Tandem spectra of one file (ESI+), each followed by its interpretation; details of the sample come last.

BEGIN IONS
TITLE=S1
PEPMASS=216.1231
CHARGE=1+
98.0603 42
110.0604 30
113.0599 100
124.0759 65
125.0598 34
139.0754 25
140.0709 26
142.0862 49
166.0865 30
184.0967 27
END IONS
Ion formula C10H18NO4+; adduct and structure open. RT = 1.9 min.
Fragment ions: 184.0967 C9H14NO3+; 166.0865 C9H12NO2+; 142.0862 C7H12NO2+; 140.0709 C7H10NO2+; 139.0754 C8H11O2+; 125.0598 C7H9O2+; 124.0759 C7H10NO+; 113.0599 C6H9O2+; 110.0604 C6H8NO+; 98.0603 C5H8NO+

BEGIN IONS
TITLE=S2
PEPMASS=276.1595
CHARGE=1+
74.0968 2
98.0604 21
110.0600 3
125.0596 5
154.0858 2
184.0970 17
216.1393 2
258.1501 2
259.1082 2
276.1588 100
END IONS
Ion formula C16H22NO3+; adduct and structure open. RT = 1.9 min.
Fragment ions: 276.1588 C16H22NO3+ (precursor); 258.1501 C16H20NO2+; 216.1393 C14H18NO+; 184.0970 C9H14NO3+; 154.0858 C8H12NO2+; 125.0596 C7H9O2+; 110.0600 C6H8NO+; 98.0604 C5H8NO+; 74.0968 C4H12N+

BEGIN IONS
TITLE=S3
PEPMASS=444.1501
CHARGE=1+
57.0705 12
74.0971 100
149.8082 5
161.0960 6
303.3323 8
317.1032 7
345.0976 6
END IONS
Precursor ion composition C19H26NO11+; no structure assigned. RT = 2.0 min.
Fragment ions: 345.0976 C18H17O7+; 317.1032 C17H17O6+; 161.0960 C11H13O+; 57.0705 C4H9+

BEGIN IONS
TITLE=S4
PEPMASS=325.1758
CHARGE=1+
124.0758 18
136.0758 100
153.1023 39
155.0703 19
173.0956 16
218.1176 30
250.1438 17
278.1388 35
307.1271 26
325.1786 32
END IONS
Ion formula probably C16H25N2O5+. RT = 2.0 min.
Fragment ions: 325.1786 C16H25N2O5+ (precursor); 278.1388 C15H20NO4+; 250.1438 C14H20NO3+; 218.1176 C13H16NO2+; 173.0956 C12H13O+; 155.0703 C8H11O3+; 153.1023 C8H13N2O+; 136.0758 C8H10NO+; 124.0758 C7H10NO+

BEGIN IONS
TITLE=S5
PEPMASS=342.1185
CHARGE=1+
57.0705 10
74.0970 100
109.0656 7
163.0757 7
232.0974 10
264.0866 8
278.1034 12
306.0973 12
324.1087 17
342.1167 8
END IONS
C15H20NO8+; most likely C15H19NO8 as [M+H]+. No structure assigned. RT = 2.0 min.
Fragment ions: 342.1167 C15H20NO8+ (precursor); 324.1087 C15H18NO7+; 306.0973 C15H16NO6+; 278.1034 C14H16NO5+; 264.0866 C13H14NO5+; 232.0974 C13H14NO3+; 163.0757 C10H11O2+; 109.0656 C7H9O+; 74.0970 C4H12N+; 57.0705 C4H9+

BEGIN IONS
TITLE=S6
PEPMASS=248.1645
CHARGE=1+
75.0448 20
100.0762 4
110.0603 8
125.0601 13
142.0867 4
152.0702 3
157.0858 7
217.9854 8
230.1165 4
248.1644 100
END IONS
Ion formula C15H22NO2+; adduct and structure open. RT = 2.0 min.
Fragment ions: 248.1644 C15H22NO2+ (precursor); 152.0702 C8H10NO2+; 142.0867 C7H12NO2+; 125.0601 C7H9O2+; 110.0603 C6H8NO+; 100.0762 C5H10NO+; 75.0448 C3H7O2+

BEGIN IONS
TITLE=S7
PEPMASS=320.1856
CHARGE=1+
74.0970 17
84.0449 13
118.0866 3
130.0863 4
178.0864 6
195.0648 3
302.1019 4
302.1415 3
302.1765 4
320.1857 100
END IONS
Ion formula C18H26NO4+; adduct and structure open. RT = 2.0 min.
Fragment ions: 320.1857 C18H26NO4+ (precursor); 302.1765 C18H24NO3+; 195.0648 C10H11O4+; 178.0864 C10H12NO2+; 130.0863 C6H12NO2+; 118.0866 C5H12NO2+; 84.0449 C4H6NO+; 74.0970 C4H12N+

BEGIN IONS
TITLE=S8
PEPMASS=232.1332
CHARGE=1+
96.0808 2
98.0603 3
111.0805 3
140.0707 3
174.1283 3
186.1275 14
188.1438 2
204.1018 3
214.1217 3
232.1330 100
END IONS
Ion formula C14H18NO2+; adduct and structure open. RT = 2.0 min.
Fragment ions: 232.1330 C14H18NO2+ (precursor); 204.1018 C12H14NO2+; 188.1438 C13H18N+; 186.1275 C13H16N+; 174.1283 C12H16N+; 140.0707 C7H10NO2+; 111.0805 C7H11O+; 98.0603 C5H8NO+; 96.0808 C6H10N+

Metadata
Source given for the study: environmental samples
MS platform: Q Exactive
Run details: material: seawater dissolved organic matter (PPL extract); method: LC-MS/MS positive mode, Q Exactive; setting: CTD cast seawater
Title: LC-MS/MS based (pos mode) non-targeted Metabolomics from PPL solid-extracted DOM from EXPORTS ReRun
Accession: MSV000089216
